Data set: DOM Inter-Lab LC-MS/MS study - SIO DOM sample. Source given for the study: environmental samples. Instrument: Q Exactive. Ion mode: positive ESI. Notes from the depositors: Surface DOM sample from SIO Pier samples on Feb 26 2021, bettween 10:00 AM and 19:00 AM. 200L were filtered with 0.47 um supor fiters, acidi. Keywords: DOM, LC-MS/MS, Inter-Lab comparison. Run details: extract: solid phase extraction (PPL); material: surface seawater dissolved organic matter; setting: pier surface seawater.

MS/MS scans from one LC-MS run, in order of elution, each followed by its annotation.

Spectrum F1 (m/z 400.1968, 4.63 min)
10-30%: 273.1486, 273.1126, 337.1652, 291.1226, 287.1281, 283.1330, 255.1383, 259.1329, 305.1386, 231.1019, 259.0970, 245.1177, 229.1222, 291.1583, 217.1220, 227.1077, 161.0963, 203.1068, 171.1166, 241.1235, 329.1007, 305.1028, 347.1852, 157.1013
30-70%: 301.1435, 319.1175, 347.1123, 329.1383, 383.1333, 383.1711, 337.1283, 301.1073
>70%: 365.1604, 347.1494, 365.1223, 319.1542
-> C19H30NO8+; most likely C19H26O8 as [M+NH4]+. No structure assigned. Estimated probability 0.99.
Fragment ions: m/z 157.1013 C12H13+; m/z 161.0963 C11H13O+; m/z 171.1166 C13H15+; m/z 203.1068 C13H15O2+; m/z 217.1220 C14H17O2+; m/z 241.1235 C16H17O2+; m/z 255.1383 C17H19O2+; m/z 259.1329 C16H19O3+; m/z 273.1126 C16H17O4+; m/z 273.1486 C17H21O3+; m/z 283.1330 C18H19O3+; m/z 287.1281 C17H19O4+; m/z 291.1226 C16H19O5+; m/z 301.1073 C17H17O5+ loss of C2H13NO3; m/z 301.1435 C18H21O4+ loss of CH9NO4; m/z 305.1028 C16H17O6+ loss of C3H13NO2; m/z 305.1386 C17H21O5+ loss of C2H9NO3; m/z 319.1175 C17H19O6+ loss of C2H11NO2; m/z 319.1542 C18H23O5+ loss of CH7NO3; m/z 329.1383 C19H21O5+ loss of H9NO3; m/z 337.1283 C17H21O7+ loss of C2H9NO; m/z 337.1652 C18H25O6+ loss of CH5NO2; m/z 347.1494 C19H23O6+ loss of 2 H2O + NH3; m/z 365.1604 C19H25O7+ loss of H2O + NH3; m/z 383.1711 C19H27O8+ loss of NH3

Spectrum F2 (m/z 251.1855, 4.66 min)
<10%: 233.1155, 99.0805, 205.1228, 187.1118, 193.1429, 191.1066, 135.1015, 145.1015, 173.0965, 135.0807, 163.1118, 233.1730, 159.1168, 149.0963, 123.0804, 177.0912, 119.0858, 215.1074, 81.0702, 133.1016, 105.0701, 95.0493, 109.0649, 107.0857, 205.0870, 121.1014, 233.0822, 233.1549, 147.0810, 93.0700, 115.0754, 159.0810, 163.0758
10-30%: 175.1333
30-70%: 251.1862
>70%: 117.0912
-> C12H27O5+; most likely C12H26O5 as [M+H]+. No structure assigned. Class: Organooxygen compounds. Estimated probability 0.99.
Fragment ions: m/z 99.0805 C6H11O+; m/z 117.0912 C6H13O2+; m/z 135.1015 C6H15O3+; m/z 175.1333 C9H19O3+ loss of C3H8O2; m/z 193.1429 C9H21O4+ loss of C3H6O; m/z 251.1862 C12H27O5+ (precursor)

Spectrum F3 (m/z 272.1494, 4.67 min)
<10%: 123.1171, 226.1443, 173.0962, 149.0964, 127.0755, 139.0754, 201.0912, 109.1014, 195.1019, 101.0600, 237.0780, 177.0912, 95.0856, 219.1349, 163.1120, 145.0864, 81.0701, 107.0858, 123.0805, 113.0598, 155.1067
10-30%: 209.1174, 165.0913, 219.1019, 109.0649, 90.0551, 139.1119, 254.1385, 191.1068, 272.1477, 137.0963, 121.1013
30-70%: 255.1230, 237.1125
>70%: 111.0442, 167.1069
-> The ion is C13H22NO5+. Estimated probability 1.00.
Fragment ions: m/z 109.0649 C7H9O+; m/z 109.1014 C8H13+; m/z 111.0442 C6H7O2+; m/z 121.1013 C9H13+; m/z 123.1171 C9H15+; m/z 127.0755 C7H11O2+; m/z 137.0963 C9H13O+; m/z 139.0754 C8H11O2+; m/z 139.1119 C9H15O+; m/z 149.0964 C10H13O+; m/z 165.0913 C10H13O2+; m/z 167.1069 C10H15O2+; m/z 173.0962 C12H13O+ loss of CH9NO4; m/z 191.1068 C12H15O2+ loss of CH7NO3; m/z 201.0912 C13H13O2+ loss of H9NO3; m/z 209.1174 C12H17O3+ loss of CH5NO2; m/z 219.1019 C13H15O3+ loss of 2 H2O + NH3; m/z 226.1443 C12H20NO3+ loss of CH2O2; m/z 237.1125 C13H17O4+ loss of H2O + NH3; m/z 254.1385 C13H20NO4+ loss of H2O; m/z 255.1230 C13H19O5+ loss of NH3; m/z 272.1477 C13H22NO5+ (precursor)

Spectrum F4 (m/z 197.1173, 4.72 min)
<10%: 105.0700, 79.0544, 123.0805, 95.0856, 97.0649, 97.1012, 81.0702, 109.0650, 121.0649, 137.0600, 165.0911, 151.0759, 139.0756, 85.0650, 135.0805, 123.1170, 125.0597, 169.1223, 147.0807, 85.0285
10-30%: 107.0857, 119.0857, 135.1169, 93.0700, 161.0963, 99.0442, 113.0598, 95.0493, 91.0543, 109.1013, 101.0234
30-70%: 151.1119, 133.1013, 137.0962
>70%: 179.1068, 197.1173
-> The ion is C11H17O3+. Estimated probability 1.00.
Candidates for C11H16O3 [M+H]+, with the chance of each: Loliolide, CC1(C)CC(O)CC2(C)OC(=O)C=C12 (0.26); not listed (0.74)
Fragment ions: m/z 79.0544 C6H7+; m/z 81.0702 C6H9+; m/z 85.0650 C5H9O+; m/z 91.0543 C7H7+; m/z 93.0700 C7H9+; m/z 95.0493 C6H7O+; m/z 95.0856 C7H11+; m/z 97.0649 C6H9O+; m/z 97.1012 C7H13+; m/z 99.0442 C5H7O2+ loss of C6H10O; m/z 101.0234 C4H5O3+ loss of C7H12; m/z 105.0700 C8H9+ loss of C3H8O3; m/z 107.0857 C8H11+ loss of C3H6O3; m/z 109.0650 C7H9O+ loss of C4H8O2; m/z 109.1013 C8H13+ loss of C3H4O3; m/z 113.0598 C6H9O2+ loss of C5H8O; m/z 119.0857 C9H11+ loss of C2H6O3; m/z 121.0649 C8H9O+ loss of C3H8O2; m/z 123.0805 C8H11O+ loss of C3H6O2; m/z 123.1170 C9H15+ loss of C2H2O3; m/z 133.1013 C10H13+ loss of CH2O2 + H2O; m/z 135.0805 C9H11O+ loss of C2H6O2; m/z 135.1169 C10H15+ loss of CH2O3; m/z 137.0600 C8H9O2+ loss of C3H8O; m/z 137.0962 C9H13O+ loss of C2H4O2; m/z 139.0756 C8H11O2+ loss of C3H6O; m/z 151.0759 C9H11O2+ loss of C2H6O; m/z 151.1119 C10H15O+ loss of CH2O2; m/z 161.0963 C11H13O+ loss of 2 H2O; m/z 165.0911 C10H13O2+ loss of CH4O; m/z 179.1068 C11H15O2+ loss of H2O; m/z 197.1173 C11H17O3+ (precursor)

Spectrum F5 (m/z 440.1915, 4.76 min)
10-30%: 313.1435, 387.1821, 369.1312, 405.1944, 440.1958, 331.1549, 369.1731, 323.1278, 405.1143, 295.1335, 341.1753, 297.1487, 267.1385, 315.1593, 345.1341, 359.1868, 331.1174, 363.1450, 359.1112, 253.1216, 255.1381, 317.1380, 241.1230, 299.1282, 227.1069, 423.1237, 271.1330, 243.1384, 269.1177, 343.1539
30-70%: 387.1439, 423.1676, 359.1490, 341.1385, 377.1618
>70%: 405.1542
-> C21H30NO9+; most likely C21H26O9 as [M+NH4]+. No structure assigned. Estimated probability 0.97.
Fragment ions: m/z 227.1069 C15H15O2+; m/z 241.1230 C16H17O2+; m/z 243.1384 C16H19O2+; m/z 255.1381 C17H19O2+; m/z 267.1385 C18H19O2+; m/z 271.1330 C17H19O3+; m/z 295.1335 C19H19O3+; m/z 297.1487 C19H21O3+; m/z 299.1282 C18H19O4+; m/z 313.1435 C19H21O4+; m/z 315.1593 C19H23O4+; m/z 317.1380 C18H21O5+; m/z 323.1278 C20H19O4+; m/z 331.1174 C18H19O6+; m/z 331.1549 C19H23O5+; m/z 341.1385 C20H21O5+ loss of CH9NO4; m/z 343.1539 C20H23O5+ loss of CH7NO4; m/z 345.1341 C19H21O6+ loss of C2H9NO3; m/z 359.1490 C20H23O6+ loss of CH7NO3; m/z 363.1450 C19H23O7+ loss of C2H7NO2; m/z 387.1439 C21H23O7+ loss of 2 H2O + NH3; m/z 405.1542 C21H25O8+ loss of H2O + NH3; m/z 440.1958 C21H30NO9+ (precursor)

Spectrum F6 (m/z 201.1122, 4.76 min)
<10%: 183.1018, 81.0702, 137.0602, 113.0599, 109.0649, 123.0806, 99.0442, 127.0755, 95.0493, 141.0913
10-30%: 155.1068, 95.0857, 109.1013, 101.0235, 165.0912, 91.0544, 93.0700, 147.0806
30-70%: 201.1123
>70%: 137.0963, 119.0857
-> The ion is C10H17O4+. Estimated probability 1.00.
Fragment ions: m/z 81.0702 C6H9+; m/z 91.0544 C7H7+; m/z 93.0700 C7H9+; m/z 95.0857 C7H11+; m/z 101.0235 C4H5O3+; m/z 109.0649 C7H9O+ loss of C3H8O3; m/z 109.1013 C8H13+ loss of C2H4O4; m/z 113.0599 C6H9O2+ loss of C4H8O2; m/z 119.0857 C9H11+ loss of CH6O4; m/z 123.0806 C8H11O+ loss of C2H6O3; m/z 137.0602 C8H9O2+ loss of C2H8O2; m/z 137.0963 C9H13O+ loss of CH2O2 + H2O; m/z 147.0806 C10H11O+ loss of 3 H2O; m/z 155.1068 C9H15O2+ loss of CH2O2; m/z 165.0912 C10H13O2+ loss of 2 H2O; m/z 183.1018 C10H15O3+ loss of H2O; m/z 201.1123 C10H17O4+ (precursor)

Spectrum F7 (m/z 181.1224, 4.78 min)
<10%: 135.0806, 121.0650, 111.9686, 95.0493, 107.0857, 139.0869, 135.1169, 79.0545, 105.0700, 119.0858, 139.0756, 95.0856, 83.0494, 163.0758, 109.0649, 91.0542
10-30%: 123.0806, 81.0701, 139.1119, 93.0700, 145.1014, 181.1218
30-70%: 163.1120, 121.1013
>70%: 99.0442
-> The ion is C11H17O2+. Estimated probability 1.00.
Fragment ions: m/z 79.0545 C6H7+; m/z 81.0701 C6H9+; m/z 93.0700 C7H9+ loss of C4H8O2; m/z 95.0493 C6H7O+ loss of C5H10O; m/z 99.0442 C5H7O2+ loss of C6H10; m/z 107.0857 C8H11+ loss of C3H6O2; m/z 121.0650 C8H9O+ loss of C3H8O; m/z 121.1013 C9H13+ loss of C2H4O2; m/z 123.0806 C8H11O+ loss of C3H6O; m/z 135.0806 C9H11O+ loss of C2H6O; m/z 135.1169 C10H15+ loss of CH2O2; m/z 139.1119 C9H15O+ loss of C2H2O; m/z 145.1014 C11H13+ loss of 2 H2O; m/z 163.1120 C11H15O+ loss of H2O; m/z 181.1218 C11H17O2+ (precursor)

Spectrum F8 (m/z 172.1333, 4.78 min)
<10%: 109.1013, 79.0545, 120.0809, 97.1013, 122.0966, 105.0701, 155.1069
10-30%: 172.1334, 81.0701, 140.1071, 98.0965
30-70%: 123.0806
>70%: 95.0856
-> The ion is C9H18NO2+. Estimated probability 0.97.
Fragment ions: m/z 79.0545 C6H7+ loss of C3H11NO2; m/z 81.0701 C6H9+ loss of C3H9NO2; m/z 95.0856 C7H11+ loss of C2H7NO2; m/z 98.0965 C6H12N+ loss of C3H6O2; m/z 109.1013 C8H13+ loss of CH5NO2; m/z 123.0806 C8H11O+ loss of CH7NO; m/z 140.1071 C8H14NO+ loss of CH4O; m/z 172.1334 C9H18NO2+ (precursor)

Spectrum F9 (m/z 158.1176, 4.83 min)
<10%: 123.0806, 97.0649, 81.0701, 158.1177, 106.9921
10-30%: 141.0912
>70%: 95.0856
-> The ion is C8H16NO2+. Estimated probability 1.00.
Fragment ions: m/z 95.0856 C7H11+ loss of CH5NO2; m/z 123.0806 C8H11O+ loss of H2O + NH3; m/z 141.0912 C8H13O2+ loss of NH3; m/z 158.1177 C8H16NO2+ (precursor)

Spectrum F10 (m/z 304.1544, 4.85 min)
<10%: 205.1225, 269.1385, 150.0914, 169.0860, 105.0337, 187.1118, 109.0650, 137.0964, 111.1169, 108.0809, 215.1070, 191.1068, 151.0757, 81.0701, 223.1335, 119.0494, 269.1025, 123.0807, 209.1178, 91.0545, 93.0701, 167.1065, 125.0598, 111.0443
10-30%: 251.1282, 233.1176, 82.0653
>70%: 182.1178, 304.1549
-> C17H21NO4, [M+H]+: Cocaine or an isomer (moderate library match). O=C(OC1CC2CCC(C1C(=O)OC)N2C)c1ccccc1. Compound class: Benzene and substituted derivatives.
Fragment ions: m/z 82.0653 C5H8N+; m/z 91.0545 C7H7+; m/z 105.0337 C7H5O+; m/z 108.0809 C7H10N+; m/z 119.0494 C8H7O+; m/z 150.0914 C9H12NO+; m/z 182.1178 C10H16NO2+; m/z 304.1549 C17H22NO4+ (precursor)

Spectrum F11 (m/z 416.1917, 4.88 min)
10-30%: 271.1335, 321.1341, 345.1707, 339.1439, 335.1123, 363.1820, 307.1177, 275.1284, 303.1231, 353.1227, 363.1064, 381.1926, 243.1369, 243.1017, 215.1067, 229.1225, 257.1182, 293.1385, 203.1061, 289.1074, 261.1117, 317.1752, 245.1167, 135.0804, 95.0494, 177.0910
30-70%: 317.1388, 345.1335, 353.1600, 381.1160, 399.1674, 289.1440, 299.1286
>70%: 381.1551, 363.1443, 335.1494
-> C19H30NO9+; most likely C19H26O9 as [M+NH4]+. No structure assigned. Estimated probability 0.90.
Fragment ions: m/z 95.0494 C6H7O+; m/z 135.0804 C9H11O+; m/z 177.0910 C11H13O2+; m/z 203.1061 C13H15O2+; m/z 215.1067 C14H15O2+; m/z 257.1182 C16H17O3+; m/z 271.1335 C17H19O3+; m/z 275.1284 C16H19O4+; m/z 289.1074 C16H17O5+; m/z 289.1440 C17H21O4+; m/z 293.1385 C16H21O5+; m/z 299.1286 C18H19O4+; m/z 303.1231 C17H19O5+; m/z 307.1177 C16H19O6+; m/z 317.1388 C18H21O5+ loss of CH9NO4; m/z 321.1341 C17H21O6+ loss of C2H9NO3; m/z 335.1123 C17H19O7+ loss of C2H11NO2; m/z 335.1494 C18H23O6+ loss of CH7NO3; m/z 339.1439 C17H23O7+ loss of C2H7NO2; m/z 345.1335 C19H21O6+ loss of H9NO3; m/z 353.1227 C17H21O8+ loss of C2H9NO; m/z 353.1600 C18H25O7+ loss of CH5NO2; m/z 363.1443 C19H23O7+ loss of 2 H2O + NH3; m/z 381.1551 C19H25O8+ loss of H2O + NH3

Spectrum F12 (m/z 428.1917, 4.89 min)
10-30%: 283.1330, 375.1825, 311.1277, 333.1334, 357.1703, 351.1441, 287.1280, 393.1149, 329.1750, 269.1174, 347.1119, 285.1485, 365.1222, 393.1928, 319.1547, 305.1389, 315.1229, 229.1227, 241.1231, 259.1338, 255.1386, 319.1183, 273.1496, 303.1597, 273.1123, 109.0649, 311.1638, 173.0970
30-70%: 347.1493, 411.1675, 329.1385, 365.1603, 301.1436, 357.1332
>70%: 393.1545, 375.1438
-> C20H30NO9+; most likely C20H26O9 as [M+NH4]+. No structure assigned. Estimated probability 0.97.
Fragment ions: m/z 109.0649 C7H9O+; m/z 173.0970 C12H13O+; m/z 229.1227 C15H17O2+; m/z 255.1386 C17H19O2+; m/z 259.1338 C16H19O3+; m/z 269.1174 C17H17O3+; m/z 273.1496 C17H21O3+; m/z 283.1330 C18H19O3+; m/z 285.1485 C18H21O3+; m/z 287.1280 C17H19O4+; m/z 301.1436 C18H21O4+; m/z 303.1597 C18H23O4+; m/z 305.1389 C17H21O5+; m/z 311.1277 C19H19O4+; m/z 315.1229 C18H19O5+; m/z 319.1183 C17H19O6+; m/z 319.1547 C18H23O5+; m/z 329.1385 C19H21O5+ loss of CH9NO4; m/z 333.1334 C18H21O6+ loss of C2H9NO3; m/z 347.1119 C18H19O7+ loss of C2H11NO2; m/z 347.1493 C19H23O6+ loss of CH7NO3; m/z 351.1441 C18H23O7+ loss of C2H7NO2; m/z 357.1332 C20H21O6+ loss of H9NO3; m/z 365.1603 C19H25O7+ loss of CH5NO2; m/z 375.1438 C20H23O7+ loss of 2 H2O + NH3; m/z 393.1545 C20H25O8+ loss of H2O + NH3
